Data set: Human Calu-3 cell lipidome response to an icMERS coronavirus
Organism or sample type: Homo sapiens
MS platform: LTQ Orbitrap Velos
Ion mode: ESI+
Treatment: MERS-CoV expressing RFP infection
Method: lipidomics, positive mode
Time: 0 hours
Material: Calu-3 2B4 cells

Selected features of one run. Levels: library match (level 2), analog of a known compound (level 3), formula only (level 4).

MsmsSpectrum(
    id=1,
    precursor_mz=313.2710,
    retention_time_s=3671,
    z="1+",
    msms={313.2723: (999, "C19H37O3+ precursor"), 257.2465: (144, "C16H33O2+ (loss of C3H4O)"), 95.0849: (140, "C7H11+"), 109.1006: (99, "C8H13+"), 123.1163: (50, "C9H15+"), 239.2362: (41, "C16H31O+ (loss of C3H6O2)"), 97.1006: (41, "C7H13+"), 103.0748: (19, "C5H11O2+"), 137.1320: (18, "C10H17+"), 111.1162: (12, "C8H15+"), 117.0903: (12, "C6H13O2+"), 221.2253: (11, "C16H29+ (loss of C3H8O3)"), 151.1473: (9, "C11H19+"), 165.1630: (8, "C12H21+"), 135.1162: (8, "C10H15+"), 173.1525: (7, "C10H21O2+"), 125.0955: (6, "C8H13O+")}
)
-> Ion formula C19H37O3+; adduct and structure open. Estimated probability 1.00.

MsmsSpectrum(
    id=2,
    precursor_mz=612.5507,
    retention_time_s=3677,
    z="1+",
    msms={357.0664: 999, 313.2724: (807, "C19H37O3+"), 283.2620: (699, "C18H35O2+"), 339.2883: (679, "C21H39O3+"), 355.0687: 600, 264.2679: (455, "C18H34N+"), 577.5172: (407, "C37H69O4+ (loss of H2O + NH3)"), 221.0837: 374, 356.0698: 342, 398.3974: (237, "C25H52NO2+"), 402.9800: 180, 281.0497: 150, 283.0464: 145, 149.0445: (138, "C5H9O5+"), 594.5699: 131, 352.3921: (122, "C24H50N+"), 287.0047: 116, 266.9990: 112}
)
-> Precursor ion composition C37H74NO5+; no structure assigned.

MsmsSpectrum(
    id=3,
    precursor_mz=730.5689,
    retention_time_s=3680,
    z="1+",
    msms={339.2880: (999, "C21H39O3+"), 367.3190: (201, "C23H43O3+"), 392.2909: (157, "C20H43NO4P+"), 294.3144: (79, "C20H40N+")}
)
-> Ion formula C41H81NO7P+; adduct and structure open. Estimated probability 0.99.

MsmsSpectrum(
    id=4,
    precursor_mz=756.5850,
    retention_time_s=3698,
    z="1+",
    msms={337.2725: (999, "C21H37O3+"), 365.3037: (900, "C23H41O3+"), 393.3352: (534, "C25H45O3+"), 367.3192: (246, "C23H43O3+"), 392.2912: (207, "C20H43NO4P+"), 420.3221: (174, "C22H47NO4P+"), 339.2882: (139, "C21H39O3+"), 95.0849: (121, "C7H11+"), 294.3145: (97, "C20H40N+"), 273.2568: (96, "C20H33+"), 109.1007: (87, "C8H13+"), 364.2603: (83, "C18H39NO4P+"), 322.3458: (81, "C22H44N+"), 121.1008: (59, "C9H13+"), 123.1164: (57, "C9H15+"), 161.1320: (54, "C12H17+"), 135.1163: (48, "C10H15+"), 97.1006: (46, "C7H13+")}
)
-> Ion formula C43H83NO7P+; adduct and structure open. Class: Glycerophospholipids. Estimated probability 1.00.

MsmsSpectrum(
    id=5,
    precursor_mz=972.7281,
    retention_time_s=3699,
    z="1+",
    msms={264.2678: (999, "C18H34N+"), 265.2710: 286, 252.2678: (209, "C17H34N+"), 631.6193: 161, 630.6154: (147, "C42H80NO2+"), 282.2780: (91, "C18H36NO+"), 633.6351: 60, 632.6314: (54, "C42H82NO2+"), 253.2711: 53, 649.6296: 47, 648.6261: (43, "C42H82NO3+"), 384.3824: (43, "C24H50NO2+")}
)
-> Ion C54H102NO13+, likely [M+H]+ of C54H101NO13; structure open. Estimated probability 0.96.

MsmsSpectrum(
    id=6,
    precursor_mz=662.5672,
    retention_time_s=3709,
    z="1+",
    msms={341.3036: (999, "C21H41O3+"), 203.1785: (212, "C15H23+"), 269.2251: (183, "C20H29+"), 95.0850: (160, "C7H11+"), 287.2357: (150, "C20H31O+"), 361.2726: (127, "C23H37O3+"), 109.1006: (124, "C8H13+"), 133.1006: (99, "C10H13+"), 119.0848: (91, "C9H11+"), 121.1006: (72, "C9H13+"), 171.1163: (71, "C13H15+"), 97.1005: (71, "C7H13+"), 123.1163: (68, "C9H15+"), 131.0850: (68, "C10H11+"), 189.1634: (65, "C14H21+"), 285.2774: (63, "C18H37O2+"), 161.1319: (61, "C12H17+"), 91.0537: (59, "C7H7+")}
)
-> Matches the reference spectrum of DG 18:0_20:4: C41H72O5, ion [M+NH4]+.

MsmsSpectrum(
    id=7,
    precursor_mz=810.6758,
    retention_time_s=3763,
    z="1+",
    msms={264.2676: (999, "C18H34N+"), 292.2986: (345, "C20H38N+"), 252.2677: (198, "C17H34N+"), 630.6155: (190, "C42H80NO2+"), 282.2779: (92, "C18H36NO+"), 632.6312: (83, "C42H82NO2+"), 265.2710: 70, 280.2989: (64, "C19H38N+"), 618.6166: (50, "C41H80NO2+"), 648.6266: (44, "C42H82NO3+"), 184.0726: 42}
)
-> Lipid: HexCer 42:2;O2 (C48H91NO8, [M+H]+). Sum composition; the individual chains are not resolved.

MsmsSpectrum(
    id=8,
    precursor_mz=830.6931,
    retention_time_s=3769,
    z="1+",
    msms={184.0726: (999, "C5H15NO4P+"), 164.0077: 153, 787.5588: 138, 689.5806: (116, "C40H82O6P+"), 120.9655: 106, 491.2512: 61, 335.3299: (47, "C23H43O+"), 830.6887: (41, "C48H97NO7P+ precursor")}
)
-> ether phosphatidylcholine; PC O-40:1; C48H96NO7P; [M+H]+.

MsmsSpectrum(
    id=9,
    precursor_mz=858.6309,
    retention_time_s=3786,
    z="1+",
    msms={385.2720: (999, "C25H37O3+"), 184.0726: (495, "C5H15NO4P+"), 474.3684: (281, "C26H53NO4P+"), 376.3925: (152, "C26H50N+"), 93.0693: (62, "C7H9+"), 119.0850: (58, "C9H11+"), 91.0536: (58, "C7H7+"), 131.0851: (57, "C10H11+"), 105.0693: (50, "C8H9+"), 133.1006: (46, "C10H13+"), 95.0849: (43, "C7H11+"), 117.0693: (42, "C9H9+")}
)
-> Ion formula C51H89NO7P+; adduct and structure open. Estimated probability 0.98.

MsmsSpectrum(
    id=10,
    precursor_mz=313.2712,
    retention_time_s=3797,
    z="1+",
    msms={313.2723: (999, "C19H37O3+ precursor"), 95.0849: (941, "C7H11+"), 109.1006: (551, "C8H13+"), 257.2465: (356, "C16H33O2+ (loss of C3H4O)"), 97.1005: (260, "C7H13+"), 123.1163: (222, "C9H15+"), 103.0747: (160, "C5H11O2+"), 137.1321: (107, "C10H17+"), 117.0904: (72, "C6H13O2+"), 239.2366: (70, "C16H31O+ (loss of C3H6O2)"), 111.1163: (55, "C8H15+"), 135.1163: (48, "C10H15+"), 149.1318: (47, "C11H17+"), 93.0693: (46, "C7H9+"), 121.1009: (44, "C9H13+"), 173.1524: (44, "C10H21O2+"), 131.1061: (40, "C7H15O2+")}
)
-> Ion formula C19H37O3+; adduct and structure open. Possibly formed in the source. Estimated probability 1.00.

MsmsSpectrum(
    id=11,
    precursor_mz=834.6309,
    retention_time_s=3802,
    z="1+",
    msms={184.0726: (999, "C5H15NO4P+"), 376.3925: (455, "C26H50N+"), 361.2725: (238, "C23H37O3+"), 119.0850: (193, "C9H11+"), 91.0536: (186, "C7H7+"), 474.3693: (180, "C26H53NO4P+"), 93.0693: (158, "C7H9+"), 95.0849: (152, "C7H11+"), 129.0541: (136, "C6H9O3+"), 105.0693: (128, "C8H9+"), 133.1007: (122, "C10H13+"), 185.0765: 120, 203.1788: (116, "C15H23+"), 121.1007: (110, "C9H13+"), 107.0849: (110, "C8H11+"), 131.0850: (87, "C10H11+"), 147.1165: (80, "C11H15+"), 117.0693: (78, "C9H9+")}
)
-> Ion formula C49H89NO7P+; adduct and structure open. Estimated probability 0.93.

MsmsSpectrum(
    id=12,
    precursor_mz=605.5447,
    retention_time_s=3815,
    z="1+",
    msms={605.5481: (999, "C39H73O4+ precursor"), 95.0850: (639, "C7H11+"), 109.1007: (475, "C8H13+"), 97.1006: (340, "C7H13+"), 123.1164: (238, "C9H15+"), 135.1164: (238, "C10H15+"), 121.1008: (232, "C9H13+"), 265.2519: (193, "C18H33O+"), 111.1163: (180, "C8H15+"), 149.1320: (129, "C11H17+"), 247.2411: (100, "C18H31+"), 137.1321: (98, "C10H17+"), 267.2676: (77, "C18H35O+"), 93.0693: (77, "C7H9+"), 107.0851: (74, "C8H11+"), 165.1633: (54, "C12H21+"), 163.1478: (48, "C12H19+"), 293.2830: (39, "C20H37O+")}
)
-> Ion C39H73O4+, likely [M+H-H2O]+ of C39H74O5; structure open. Estimated probability 0.95.

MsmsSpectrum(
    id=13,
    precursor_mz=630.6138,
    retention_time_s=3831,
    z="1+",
    msms={264.2678: (999, "C18H34N+"), 282.2782: (207, "C18H36NO+"), 252.2679: (131, "C17H34N+")}
)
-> Head-group and chain ions give ceramide: Cer 18:1;O2/24:1, C42H81NO3, [M+H-H2O]+. Double-bond positions are not determined.

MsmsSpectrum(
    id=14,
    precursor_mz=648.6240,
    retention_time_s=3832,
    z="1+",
    msms={264.2676: (999, "C18H34N+"), 109.1006: (238, "C8H13+"), 266.2829: (207, "C18H36N+"), 95.0847: (194, "C7H11+"), 282.2781: (189, "C18H36NO+"), 111.1161: (104, "C8H15+"), 97.1006: (98, "C7H13+"), 252.2679: (91, "C17H34N+"), 123.1159: (76, "C9H15+"), 284.2936: (71, "C18H38NO+"), 137.1302: 51, 175.2095: 50, 416.4114: 49, 530.7278: 46, 326.3462: 43, 626.4916: 42, 634.6219: 41, 263.9208: 40}
)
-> Cer 18:1;O2/24:1, C42H81NO3, [M+H]+; ceramide by its class-specific fragments. Double-bond positions are not determined.

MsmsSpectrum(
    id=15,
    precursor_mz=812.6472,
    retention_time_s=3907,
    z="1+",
    msms={339.2884: (999, "C21H39O3+"), 474.3690: (187, "C26H53NO4P+"), 423.3820: (147, "C27H51O3+"), 421.3662: (103, "C27H49O3+"), 207.9976: 86, 367.3192: (81, "C23H43O3+"), 376.3928: (71, "C26H50N+"), 184.0727: (64, "C5H15NO4P+"), 395.3506: (43, "C25H47O3+"), 95.0849: (40, "C7H11+")}
)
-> Ion C47H91NO7P+, likely [M+H]+ of C47H90NO7P; structure open. Estimated probability 0.99.

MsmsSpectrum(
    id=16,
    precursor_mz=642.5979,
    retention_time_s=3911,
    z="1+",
    msms={292.2982: (999, "C20H38N+"), 626.8121: 202, 583.8565: 164, 189.2283: 164, 256.8299: 158, 600.5664: 151, 329.1997: 150, 221.9053: 140, 94.9905: 127}
)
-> Ion formula C39H80NO5+; adduct and structure open. Estimated probability 0.96.

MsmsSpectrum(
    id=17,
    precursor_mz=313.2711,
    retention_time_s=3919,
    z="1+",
    msms={313.2725: (999, "C19H37O3+ precursor"), 95.0849: (377, "C7H11+"), 109.1007: (235, "C8H13+"), 257.2465: (201, "C16H33O2+ (loss of C3H4O)"), 97.1005: (113, "C7H13+"), 123.1164: (112, "C9H15+"), 103.0748: (70, "C5H11O2+"), 239.2364: (53, "C16H31O+ (loss of C3H6O2)"), 137.1320: (47, "C10H17+"), 117.0904: (31, "C6H13O2+"), 111.1164: (26, "C8H15+"), 135.1165: (18, "C10H15+"), 159.1375: (16, "C9H19O2+"), 221.2251: (15, "C16H29+ (loss of C3H8O3)"), 173.1529: (15, "C10H21O2+")}
)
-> Ion formula C19H37O3+; adduct and structure open. Class: Glycerolipids. Estimated probability 1.00.

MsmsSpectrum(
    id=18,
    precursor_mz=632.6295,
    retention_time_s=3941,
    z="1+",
    msms={264.2678: (999, "C18H34N+"), 282.2782: (211, "C18H36NO+"), 252.2680: (121, "C17H34N+"), 632.6217: 72, 265.2712: 63}
)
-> Level 3: Cer 18:1;O2/24:0 | C42H83NO3 | [M+H-H2O]+.

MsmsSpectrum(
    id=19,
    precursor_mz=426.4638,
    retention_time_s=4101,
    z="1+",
    msms={426.4656: (999, "C28H60NO+ precursor"), 338.3770: (876, "C23H48N+ (loss of C5H12O)"), 356.3873: (675, "C23H50NO+ (loss of C5H10)"), 340.3923: (73, "C23H50N+ (loss of C5H10O)"), 339.3846: 67, 382.4396: (37, "C26H56N+ (loss of C2H4O)")}
)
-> Ion formula C28H60NO+; adduct and structure open. Estimated probability 0.98.

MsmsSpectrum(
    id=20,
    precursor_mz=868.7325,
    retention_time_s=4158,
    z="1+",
    msms={523.4702: (999, "C33H63O4+"), 524.4738: 417, 95.0850: (247, "C7H11+"), 595.4702: (231, "C39H63O4+"), 623.5015: (219, "C41H67O4+"), 109.1007: (173, "C8H13+"), 211.2050: (135, "C14H27O+"), 596.4738: 128, 624.5046: 117, 239.2363: (104, "C16H31O+"), 123.1164: (103, "C9H15+"), 131.0851: (102, "C10H11+"), 91.0537: (93, "C7H7+"), 285.2415: (86, "C17H33O3+"), 311.2361: (82, "C22H31O+"), 313.2727: (81, "C19H37O3+"), 145.1009: (79, "C11H13+"), 119.0850: (76, "C9H11+")}
)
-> Level 3: TG 52:6 | C55H94O6 | [M+NH4]+.

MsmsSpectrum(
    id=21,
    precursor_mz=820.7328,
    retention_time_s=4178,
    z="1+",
    msms={521.4545: (999, "C33H61O4+"), 549.4861: (933, "C35H65O4+"), 575.5020: (672, "C37H67O4+"), 547.4713: (192, "C35H63O4+"), 95.0850: (178, "C7H11+"), 237.2205: (144, "C16H29O+"), 603.5330: (141, "C39H71O4+"), 135.1165: (126, "C10H15+"), 109.1008: (120, "C8H13+"), 121.1008: (117, "C9H13+"), 265.2522: (98, "C18H33O+"), 123.1164: (89, "C9H15+"), 97.1006: (88, "C7H13+"), 211.2050: (83, "C14H27O+"), 184.0727: 83, 219.2101: (65, "C16H27+"), 550.4931: 61, 522.4578: 57}
)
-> triacylglycerol; TG 48:2; C51H94O6; [M+NH4]+. Only the total of carbons and double bonds is known.

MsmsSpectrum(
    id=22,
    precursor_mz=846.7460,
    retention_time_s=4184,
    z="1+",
    msms={576.5052: 999, 575.5018: (753, "C37H67O4+"), 548.4739: 691, 547.4702: (574, "C35H63O4+"), 184.0728: 507, 95.0850: (231, "C7H11+"), 237.2206: (212, "C16H29O+"), 135.1164: (206, "C10H15+"), 121.1008: (203, "C9H13+"), 109.1008: (167, "C8H13+"), 265.2519: (148, "C18H33O+"), 97.1006: (126, "C7H13+"), 149.1321: (114, "C11H17+"), 123.1164: (111, "C9H15+"), 219.2100: (89, "C16H27+"), 604.5371: 85, 550.4892: 83, 111.1164: (74, "C8H15+")}
)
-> triacylglycerol; TG 50:3; C53H96O6; [M+NH4]+.

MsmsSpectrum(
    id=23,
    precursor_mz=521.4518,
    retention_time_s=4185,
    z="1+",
    msms={521.4540: (999, "C33H61O4+ precursor"), 95.0849: (840, "C7H11+"), 109.1007: (627, "C8H13+"), 121.1007: (454, "C9H13+"), 135.1164: (431, "C10H15+"), 123.1164: (362, "C9H15+"), 97.1005: (350, "C7H13+"), 211.2048: (207, "C14H27O+"), 111.1163: (191, "C8H15+"), 137.1321: (182, "C10H17+"), 149.1320: (175, "C11H17+"), 237.2204: (155, "C16H29O+"), 107.0850: (129, "C8H11+"), 219.2099: (126, "C16H27+"), 93.0693: (119, "C7H9+"), 183.1736: (105, "C12H23O+"), 139.1113: (65, "C9H15O+"), 265.2514: (65, "C18H33O+")}
)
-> Ion formula C33H61O4+; adduct and structure open. Estimated probability 1.00.

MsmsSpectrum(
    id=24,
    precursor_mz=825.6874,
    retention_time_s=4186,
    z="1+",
    msms={825.6921: (999, "C51H94NaO6+ precursor"), 549.4864: (108, "C35H65O4+"), 571.4680: 102, 521.4553: (85, "C33H61O4+"), 543.4374: 80, 597.4841: (74, "C37H66NaO4+"), 575.5023: (68, "C37H67O4+"), 569.4527: (59, "C35H62NaO4+"), 547.4708: (52, "C35H63O4+"), 572.4717: 27, 550.4897: 26, 598.4870: 20, 544.4404: 19, 522.4581: 19, 576.5054: 18, 523.4704: (16, "C33H63O4+"), 548.4747: 15, 570.4556: 14}
)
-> Ion C51H94NaO6+, likely [M+Na]+ of C51H94O6; structure open. Estimated probability 0.97.

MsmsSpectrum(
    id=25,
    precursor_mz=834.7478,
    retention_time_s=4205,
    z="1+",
    msms={834.7394: 999, 535.4695: (675, "C34H63O4+"), 536.4743: 587, 549.4866: (553, "C35H65O4+"), 550.4889: 535, 184.0727: 477, 563.5013: (475, "C36H67O4+"), 564.5043: 448, 590.5214: 359, 589.5151: (356, "C38H69O4+"), 95.0847: (334, "C7H11+"), 561.4807: 230, 265.2513: (219, "C18H33O+"), 109.1010: (216, "C8H13+"), 562.4908: 210, 121.1009: (203, "C9H13+"), 97.1008: (183, "C7H13+"), 652.5946: 177}
)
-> [M+NH4]+ of TG 49:2, C52H96O6 (rule-based lipid annotation).

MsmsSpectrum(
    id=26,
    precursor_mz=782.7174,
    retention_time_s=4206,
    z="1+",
    msms={509.4545: (999, "C32H61O4+"), 537.4853: (910, "C34H65O4+"), 523.4697: (754, "C33H63O4+"), 95.0849: (233, "C7H11+"), 109.1007: (190, "C8H13+"), 184.0727: 186, 146.9814: 175, 495.4391: (169, "C31H59O4+"), 211.2048: (127, "C14H27O+"), 551.5012: (126, "C35H67O4+"), 123.1164: (118, "C9H15+"), 239.2363: (117, "C16H31O+"), 599.4986: 117, 577.5169: 88, 225.2206: (88, "C15H29O+"), 97.1006: (83, "C7H13+"), 565.5165: (78, "C36H69O4+"), 137.1321: (68, "C10H17+")}
)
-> [M+NH4]+ of TG 45:0, C48H92O6 (rule-based lipid annotation).

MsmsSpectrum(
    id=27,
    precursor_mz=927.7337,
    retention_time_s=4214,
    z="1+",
    msms={927.7397: (999, "C59H100NaO6+ precursor"), 645.4844: 162, 577.5177: (159, "C37H69O4+"), 671.4999: (155, "C43H68NaO4+"), 599.4998: 135, 351.2287: (94, "C22H32NaO2+"), 649.5182: (68, "C43H69O4+"), 623.5022: (66, "C41H67O4+"), 672.5039: 59, 646.4872: 54, 578.5213: 48, 600.5029: 40, 624.5055: 25, 650.5223: 24, 265.2524: (19, "C18H33O+"), 95.0851: (18, "C7H11+"), 352.2323: 15, 109.1009: (14, "C8H13+")}
)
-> Ion formula probably C59H100NaO6+.

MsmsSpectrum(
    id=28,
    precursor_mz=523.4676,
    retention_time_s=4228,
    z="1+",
    msms={523.4698: (999, "C33H63O4+ precursor"), 95.0849: (548, "C7H11+"), 109.1007: (411, "C8H13+"), 123.1164: (243, "C9H15+"), 211.2049: (232, "C14H27O+"), 97.1006: (161, "C7H13+"), 239.2363: (157, "C16H31O+"), 137.1321: (126, "C10H17+"), 111.1163: (104, "C8H15+"), 151.1477: (38, "C11H19+"), 193.1944: (32, "C14H25+"), 221.2256: (32, "C16H29+")}
)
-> Ion formula C33H63O4+; adduct and structure open. Estimated probability 0.96.

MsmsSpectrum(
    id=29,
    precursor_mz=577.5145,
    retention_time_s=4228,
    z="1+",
    msms={577.5172: (999, "C37H69O4+ precursor"), 95.0850: (389, "C7H11+"), 109.1008: (282, "C8H13+"), 265.2520: (181, "C18H33O+"), 97.1006: (171, "C7H13+"), 135.1165: (152, "C10H15+"), 123.1165: (151, "C9H15+"), 121.1009: (146, "C9H13+"), 239.2364: (131, "C16H31O+"), 149.1321: (84, "C11H17+"), 111.1164: (82, "C8H15+"), 247.2413: (78, "C18H31+"), 137.1322: (68, "C10H17+"), 151.1478: (48, "C11H19+"), 107.0851: (42, "C8H11+"), 165.1633: (39, "C12H21+"), 93.0694: (39, "C7H9+"), 163.1478: (37, "C12H19+")}
)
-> Ion formula C37H69O4+; adduct and structure open. Estimated probability 1.00.
